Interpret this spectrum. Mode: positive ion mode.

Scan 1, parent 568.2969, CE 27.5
191.143|100 C13H19O+; 173.133|80 C13H17+; 371.207|78 C19H31O7+; 389.217|60 C19H33O8+; 227.164|46 C13H23O3+; 209.154|35 C13H21O2+; 85.029|30 C4H5O2+; 131.086|22 C10H11+; 163.148|21 C12H19+; 105.070|18 C8H9+; 107.086|17 C8H11+; 95.086|15 C7H11+; 97.029|14 C5H5O2+; 93.071|13 C7H9+
What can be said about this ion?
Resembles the [M+NH4]+ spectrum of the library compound (CC(=O)CCC1=C(C)C(OC2OC(CO)C(O)C(O)C2O)C(O)CC1(C)C, m/z 406.2435); the precursor differs by +C6H10O5. Ion C25H46NO13+, neutral C25H42O13. The formula is firmer than the structure.

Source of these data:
Organism listed for the study: Zanthoxylum armatum
Instrument: Q Exactive
Dataset: Reference metabolome of Zanthoxylum armatum, several tissues, redundant spectra removed
